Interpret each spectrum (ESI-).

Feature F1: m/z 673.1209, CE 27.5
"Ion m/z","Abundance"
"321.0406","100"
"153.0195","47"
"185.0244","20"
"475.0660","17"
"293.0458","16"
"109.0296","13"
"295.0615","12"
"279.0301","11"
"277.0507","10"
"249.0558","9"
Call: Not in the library, but it fragments like Salvianolic acid E (O=C(C=Cc1ccc(O)c(O)c1C(=Cc1ccc(O)c(O)c1)C(=O)OC(Cc1ccc(O)c(O)c1)C(=O)O)OC(Cc1ccc(O)c(O)c1)C(=O)O) offset by -44.0262 = -C2H4O. 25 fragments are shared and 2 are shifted. Likely C34H26O15, observed as [M-H]-. Treat the relationship as a lead only.
Peak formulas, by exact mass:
  109.0296 C6H5O2-
  153.0195 C7H5O4-
  249.0558 C16H9O3-
  277.0507 C17H9O4-
  293.0458 C17H9O5-
  295.0615 C17H11O5-

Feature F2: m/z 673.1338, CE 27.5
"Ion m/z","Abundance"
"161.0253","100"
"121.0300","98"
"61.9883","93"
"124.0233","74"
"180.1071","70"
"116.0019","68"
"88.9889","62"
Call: Unassigned.

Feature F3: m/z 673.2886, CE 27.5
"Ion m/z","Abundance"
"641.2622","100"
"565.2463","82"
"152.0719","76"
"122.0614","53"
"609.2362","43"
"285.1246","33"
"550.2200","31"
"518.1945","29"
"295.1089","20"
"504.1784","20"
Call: Likely formula C36H42N4O9 ([M-H]-, ion C36H41N4O9-). Class: Tetrapyrroles and derivatives.
Peak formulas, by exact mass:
  122.0614 C7H8NO-
  152.0719 C8H10NO2-
  285.1246 C16H17N2O3-
  295.1089 C17H15N2O3-
  504.1784 C27H26N3O7-
  518.1945 C28H28N3O7-
  550.2200 C29H32N3O8-
  609.2362 C34H33N4O7- (C2H8O2 lost)
  641.2622 C35H37N4O8- (CH4O lost)

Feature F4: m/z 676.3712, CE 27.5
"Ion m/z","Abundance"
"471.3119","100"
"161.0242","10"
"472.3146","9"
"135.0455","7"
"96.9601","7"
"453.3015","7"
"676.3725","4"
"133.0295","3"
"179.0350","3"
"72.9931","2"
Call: Not annotated.

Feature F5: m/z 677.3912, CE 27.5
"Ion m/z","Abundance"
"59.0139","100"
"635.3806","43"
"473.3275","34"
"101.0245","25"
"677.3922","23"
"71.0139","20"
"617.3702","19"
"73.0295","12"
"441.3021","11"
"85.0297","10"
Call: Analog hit: a known compound | CC(=O)OCC1OC(OC2CCC34CC35CC(O)C3(C)C(C(C)CCC=C(C)C(=O)O)C(O)CC3(C)C5CCC4C2(C)C)C(O)C(O)C1OC1OCC(O)C(O)C1O | [M-H]- | delta -146.0579 | -C6H10O4. (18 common, 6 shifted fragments) That gives C37H58O11 ([M-H]-). Treat the relationship as a lead only.
Peak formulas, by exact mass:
  59.0139 C2H3O2-
  71.0139 C3H3O2-
  73.0295 C3H5O2-
  85.0297 C4H5O2-
  101.0245 C4H5O3-
  473.3275 C29H45O5-
  617.3702 C35H53O9- (C2H4O2 lost)
  635.3806 C35H55O10- (C2H2O lost)
  677.3922 precursor

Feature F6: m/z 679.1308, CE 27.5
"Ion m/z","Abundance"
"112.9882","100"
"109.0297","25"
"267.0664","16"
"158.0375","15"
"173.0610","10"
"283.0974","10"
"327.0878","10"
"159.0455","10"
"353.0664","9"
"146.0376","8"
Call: Likely formula C33H28O16 ([M-H]-, ion C33H27O16-).
Peak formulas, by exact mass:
  109.0297 C6H5O2-
  112.9882 C4HO4-
  158.0375 C10H6O2-•
  159.0455 C10H7O2-
  173.0610 C11H9O2-
  267.0664 C16H11O4-
  283.0974 C17H15O4-
  327.0878 C18H15O6-
  353.0664 C19H13O7-

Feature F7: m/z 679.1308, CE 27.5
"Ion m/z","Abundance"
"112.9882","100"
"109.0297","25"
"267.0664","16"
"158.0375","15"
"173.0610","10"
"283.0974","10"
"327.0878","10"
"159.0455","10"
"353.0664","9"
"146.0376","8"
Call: Likely formula C33H28O16 ([M-H]-, ion C33H27O16-).
Peak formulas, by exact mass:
  109.0297 C6H5O2-
  112.9882 C4HO4-
  158.0375 C10H6O2-•
  159.0455 C10H7O2-
  173.0610 C11H9O2-
  267.0664 C16H11O4-
  283.0974 C17H15O4-
  327.0878 C18H15O6-
  353.0664 C19H13O7-

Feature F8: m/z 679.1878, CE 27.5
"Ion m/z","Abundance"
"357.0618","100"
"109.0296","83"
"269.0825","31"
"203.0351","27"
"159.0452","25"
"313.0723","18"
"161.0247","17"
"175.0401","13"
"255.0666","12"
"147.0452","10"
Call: Likely formula C31H36O17 ([M-H]-, ion C31H35O17-).
Peak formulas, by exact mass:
  109.0296 C6H5O2-
  147.0452 C9H7O2-
  159.0452 C10H7O2-
  161.0247 C9H5O3-
  175.0401 C10H7O3-
  203.0351 C11H7O4-
  255.0666 C15H11O4-
  269.0825 C16H13O4-
  313.0723 C17H13O6-
  357.0618 C18H13O8-

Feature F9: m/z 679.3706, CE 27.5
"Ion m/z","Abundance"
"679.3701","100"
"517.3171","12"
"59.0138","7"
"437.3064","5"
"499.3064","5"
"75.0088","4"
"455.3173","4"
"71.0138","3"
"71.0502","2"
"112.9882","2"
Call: Tentative: Suavissimoside R1 (C36H56O12, [M-H]-), CC1CCC2(C(=O)OC3OC(CO)C(O)C(O)C3O)CCC3(C)C(=CCC4C5(C)CC(O)C(O)C(C)(C(=O)O)C5CCC43C)C2C1(C)O, or a close isomer. Class: Lipids and lipid-like molecules / Prenol lipids.
Peak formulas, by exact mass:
  59.0138 C2H3O2-
  71.0138 C3H3O2-
  71.0502 C4H7O-
  75.0088 C2H3O3-
  437.3064 C29H41O3-
  455.3173 C29H43O4-
  499.3064 C30H43O6-
  517.3171 C30H45O7-
  679.3701 precursor

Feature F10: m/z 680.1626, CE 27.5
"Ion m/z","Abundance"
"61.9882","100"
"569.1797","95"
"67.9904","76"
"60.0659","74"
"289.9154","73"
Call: Unknown.

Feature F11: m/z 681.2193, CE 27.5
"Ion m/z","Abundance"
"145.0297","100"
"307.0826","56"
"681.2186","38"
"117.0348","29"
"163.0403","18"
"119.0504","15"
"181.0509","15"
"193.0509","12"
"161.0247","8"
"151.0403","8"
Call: Likely formula C35H38O14 ([M-H]-, ion C35H37O14-).
Peak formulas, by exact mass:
  117.0348 C8H5O-
  119.0504 C8H7O-
  145.0297 C9H5O2-
  151.0403 C8H7O3-
  161.0247 C9H5O3-
  163.0403 C9H7O3-
  181.0509 C9H9O4-
  193.0509 C10H9O4-
  307.0826 C15H15O7-
  681.2186 precursor

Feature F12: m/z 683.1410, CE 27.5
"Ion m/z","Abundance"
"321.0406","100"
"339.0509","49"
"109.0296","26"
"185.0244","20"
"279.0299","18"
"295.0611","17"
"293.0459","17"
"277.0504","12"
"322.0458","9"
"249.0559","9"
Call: Likely formula C36H28O14 ([M-H]-, ion C36H27O14-).
Peak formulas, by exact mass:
  109.0296 C6H5O2-
  249.0559 C16H9O3-
  277.0504 C17H9O4-
  293.0459 C17H9O5-
  295.0611 C17H11O5-
  339.0509 C18H11O7-

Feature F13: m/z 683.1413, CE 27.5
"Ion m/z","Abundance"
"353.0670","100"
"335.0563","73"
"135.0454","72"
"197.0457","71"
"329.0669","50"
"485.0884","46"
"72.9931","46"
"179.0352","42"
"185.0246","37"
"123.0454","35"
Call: Likely formula C36H28O14 ([M-H]-, ion C36H27O14-).
Peak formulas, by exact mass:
  72.9931 C2HO3-
  123.0454 C7H7O2-
  135.0454 C8H7O2-
  179.0352 C9H7O4-
  197.0457 C9H9O5-
  329.0669 C17H13O7-
  335.0563 C19H11O6-
  353.0670 C19H13O7-
  485.0884 C27H17O9-

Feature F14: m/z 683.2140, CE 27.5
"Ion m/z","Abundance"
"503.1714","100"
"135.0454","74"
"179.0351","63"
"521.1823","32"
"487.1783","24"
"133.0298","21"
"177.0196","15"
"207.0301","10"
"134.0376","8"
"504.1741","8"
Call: Composition C38H35O12-; not identified further.
Peak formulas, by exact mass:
  133.0298 C8H5O2-
  135.0454 C8H7O2-
  177.0196 C9H5O4-
  179.0351 C9H7O4-
  207.0301 C10H7O5-
  487.1783 C29H27O7-
  503.1714 C29H27O8-
  521.1823 C29H29O9-

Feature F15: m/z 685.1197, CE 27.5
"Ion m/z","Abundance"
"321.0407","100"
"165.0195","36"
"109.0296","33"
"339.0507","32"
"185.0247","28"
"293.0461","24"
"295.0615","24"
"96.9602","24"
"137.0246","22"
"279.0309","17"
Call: Likely formula C35H26O15 ([M-H]-, ion C35H25O15-).
Peak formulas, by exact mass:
  109.0296 C6H5O2-
  137.0246 C7H5O3-
  165.0195 C8H5O4-
  293.0461 C17H9O5-
  295.0615 C17H11O5-
  339.0507 C18H11O7-

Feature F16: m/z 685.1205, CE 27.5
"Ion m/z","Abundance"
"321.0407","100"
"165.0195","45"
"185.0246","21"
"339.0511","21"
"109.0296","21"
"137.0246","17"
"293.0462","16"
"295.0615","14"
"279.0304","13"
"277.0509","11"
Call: Likely formula C35H26O15 ([M-H]-, ion C35H25O15-).
Peak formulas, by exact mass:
  109.0296 C6H5O2-
  137.0246 C7H5O3-
  165.0195 C8H5O4-
  277.0509 C17H9O4-
  293.0462 C17H9O5-
  295.0615 C17H11O5-
  339.0511 C18H11O7-

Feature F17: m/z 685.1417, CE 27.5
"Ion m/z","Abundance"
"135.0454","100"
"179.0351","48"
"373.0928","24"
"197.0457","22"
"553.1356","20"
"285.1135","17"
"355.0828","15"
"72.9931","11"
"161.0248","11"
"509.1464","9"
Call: Best ion formula, uncertain: C32H29O17-.
Peak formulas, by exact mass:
  72.9931 C2HO3-
  135.0454 C8H7O2-
  161.0248 C9H5O3-
  179.0351 C9H7O4-
  197.0457 C9H9O5-
  285.1135 C17H17O4-
  355.0828 C19H15O7-
  373.0928 C19H17O8-
  509.1464 C27H25O10-
  553.1356 C28H25O12-

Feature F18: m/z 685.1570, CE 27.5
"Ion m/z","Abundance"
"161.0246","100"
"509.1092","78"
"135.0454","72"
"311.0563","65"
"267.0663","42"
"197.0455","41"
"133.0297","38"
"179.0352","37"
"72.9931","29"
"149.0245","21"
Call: Likely formula C36H30O14 ([M-H]-, ion C36H29O14-).
Peak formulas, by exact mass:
  72.9931 C2HO3-
  133.0297 C8H5O2-
  135.0454 C8H7O2-
  149.0245 C8H5O3-
  161.0246 C9H5O3-
  179.0352 C9H7O4-
  197.0455 C9H9O5-
  267.0663 C16H11O4-
  311.0563 C17H11O6-
  509.1092 C26H21O11-

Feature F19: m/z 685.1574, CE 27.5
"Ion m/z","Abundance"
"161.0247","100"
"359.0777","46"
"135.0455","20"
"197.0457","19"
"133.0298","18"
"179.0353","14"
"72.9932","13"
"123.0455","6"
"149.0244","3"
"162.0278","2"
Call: Likely formula C36H30O14 ([M-H]-, ion C36H29O14-).
Peak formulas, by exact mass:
  72.9932 C2HO3-
  123.0455 C7H7O2-
  133.0298 C8H5O2-
  135.0455 C8H7O2-
  161.0247 C9H5O3-
  179.0353 C9H7O4-
  197.0457 C9H9O5-
  359.0777 C18H15O8-

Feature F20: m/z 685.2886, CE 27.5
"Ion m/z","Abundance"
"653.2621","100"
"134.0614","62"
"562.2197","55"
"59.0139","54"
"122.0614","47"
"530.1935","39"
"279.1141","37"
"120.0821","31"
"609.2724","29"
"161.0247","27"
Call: Likely formula C37H42N4O9 ([M-H]-, ion C37H41N4O9-). Class: Tetrapyrroles and derivatives.
Peak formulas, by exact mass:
  59.0139 C2H3O2-
  120.0821 C8H10N-
  122.0614 C7H8NO-
  134.0614 C8H8NO-
  161.0247 C9H5O3-
  279.1141 C17H15N2O2-
  530.1935 C29H28N3O7-
  562.2197 C30H32N3O8-
  609.2724 C35H37N4O6- (C2H4O3 lost)
  653.2621 C36H37N4O8- (CH4O lost)
Structure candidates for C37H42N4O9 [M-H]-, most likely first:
  C=CC1=C(C)C(Cc2[nH]c(C3c4[nH]c(Cc5[nH]c(C=O)c(C)c5CCOC(C)=O)c(C)c4C(=O)C3C(=O)OC)c(CCC(=O)O)c2C)NC1=O (in silico), p=0.17
  none of these, p=0.83

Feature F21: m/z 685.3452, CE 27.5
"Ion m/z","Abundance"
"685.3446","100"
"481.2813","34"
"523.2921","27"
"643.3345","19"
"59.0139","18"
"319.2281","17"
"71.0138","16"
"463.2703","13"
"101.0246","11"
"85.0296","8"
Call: Composition C34H53O14-; not identified further.
Peak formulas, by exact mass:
  59.0139 C2H3O2-
  71.0138 C3H3O2-
  85.0296 C4H5O2-
  101.0246 C4H5O3-
  319.2281 C20H31O3-
  463.2703 C26H39O7-
  481.2813 C26H41O8-
  523.2921 C28H43O9-
  643.3345 C32H51O13- (C2H2O lost)
  685.3446 precursor

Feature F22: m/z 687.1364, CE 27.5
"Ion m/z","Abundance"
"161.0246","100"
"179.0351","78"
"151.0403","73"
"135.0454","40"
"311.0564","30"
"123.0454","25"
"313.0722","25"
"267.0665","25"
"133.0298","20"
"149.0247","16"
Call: Likely formula C35H28O15 ([M-H]-, ion C35H27O15-).
Peak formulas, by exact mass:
  123.0454 C7H7O2-
  133.0298 C8H5O2-
  135.0454 C8H7O2-
  149.0247 C8H5O3-
  151.0403 C8H7O3-
  161.0246 C9H5O3-
  179.0351 C9H7O4-
  267.0665 C16H11O4-
  311.0564 C17H11O6-
  313.0722 C17H13O6-

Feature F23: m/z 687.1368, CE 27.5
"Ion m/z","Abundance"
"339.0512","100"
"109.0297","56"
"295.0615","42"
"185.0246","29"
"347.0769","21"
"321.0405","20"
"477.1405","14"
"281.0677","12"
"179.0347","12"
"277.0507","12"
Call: Composition C35H27O15-; not identified further. Class: 2-arylbenzofuran flavonoids.
Peak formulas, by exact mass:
  109.0297 C6H5O2-
  179.0347 C9H7O4-
  277.0507 C17H9O4-
  281.0677 C13H13O7-
  295.0615 C17H11O5-
  339.0512 C18H11O7-
  347.0769 C17H15O8-

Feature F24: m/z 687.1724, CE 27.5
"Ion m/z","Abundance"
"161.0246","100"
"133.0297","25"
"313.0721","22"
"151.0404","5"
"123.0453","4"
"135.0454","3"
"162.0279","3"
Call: Composition C36H31O14-; not identified further.
Peak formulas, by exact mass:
  123.0453 C7H7O2-
  133.0297 C8H5O2-
  151.0404 C8H7O3-
  161.0246 C9H5O3-
  313.0721 C17H13O6-
Structure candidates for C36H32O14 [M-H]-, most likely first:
  O=C(O)C(Cc1ccc(O)c(O)c1)OC(=O)C1C(C(=O)OC(Cc2ccc(O)cc2)C(=O)O)C(c2ccc(O)c(O)c2)C1c1ccc(O)cc1 (in silico), p=0.12
  none of these, p=0.88

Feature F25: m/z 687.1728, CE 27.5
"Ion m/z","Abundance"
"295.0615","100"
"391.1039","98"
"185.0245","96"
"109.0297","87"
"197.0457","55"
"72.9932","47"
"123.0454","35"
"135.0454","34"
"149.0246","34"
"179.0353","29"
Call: Composition C36H31O14-; not identified further. Class: 2-arylbenzofuran flavonoids.
Peak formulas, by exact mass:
  72.9932 C2HO3-
  109.0297 C6H5O2-
  123.0454 C7H7O2-
  135.0454 C8H7O2-
  149.0246 C8H5O3-
  179.0353 C9H7O4-
  197.0457 C9H9O5-
  295.0615 C17H11O5-
  391.1039 C19H19O9-

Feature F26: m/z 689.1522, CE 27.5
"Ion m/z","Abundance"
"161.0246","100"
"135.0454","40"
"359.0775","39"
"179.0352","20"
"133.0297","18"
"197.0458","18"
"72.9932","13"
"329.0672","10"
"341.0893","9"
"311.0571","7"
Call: Likely formula C35H30O15 ([M-H]-, ion C35H29O15-).
Peak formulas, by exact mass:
  72.9932 C2HO3-
  133.0297 C8H5O2-
  135.0454 C8H7O2-
  161.0246 C9H5O3-
  179.0352 C9H7O4-
  197.0458 C9H9O5-
  311.0571 C17H11O6-
  329.0672 C17H13O7-
  341.0893 C15H17O9-
  359.0775 C18H15O8-

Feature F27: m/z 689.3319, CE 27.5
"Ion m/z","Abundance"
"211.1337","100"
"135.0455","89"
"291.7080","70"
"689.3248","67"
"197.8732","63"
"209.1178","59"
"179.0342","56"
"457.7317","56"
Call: Not annotated.

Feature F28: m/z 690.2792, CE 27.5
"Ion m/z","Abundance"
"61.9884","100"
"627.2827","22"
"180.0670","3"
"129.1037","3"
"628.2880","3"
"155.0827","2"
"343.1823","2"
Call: Unassigned.

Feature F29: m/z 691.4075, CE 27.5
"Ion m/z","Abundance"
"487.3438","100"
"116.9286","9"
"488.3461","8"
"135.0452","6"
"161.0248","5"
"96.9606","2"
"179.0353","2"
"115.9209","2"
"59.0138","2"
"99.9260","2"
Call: Likely formula C38H60O11 ([M-H]-, ion C38H59O11-). Class: Prenol lipids.
Peak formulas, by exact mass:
  135.0452 C8H7O2-
  161.0248 C9H5O3-
  487.3438 C30H47O5-
Structure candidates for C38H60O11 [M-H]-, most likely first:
  CC(=O)OCC1OC(OC(=O)C23CCC(C)C(C)(O)C2C2=CCC4C5(C)CC(O)C(O)C(C)(C)C5CCC4(C)C2(C)CC3)C(O)C(O)C1O, p=0.29
  none of these, p=0.71

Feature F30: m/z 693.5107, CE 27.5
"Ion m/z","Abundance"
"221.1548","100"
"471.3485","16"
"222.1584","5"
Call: Unknown.
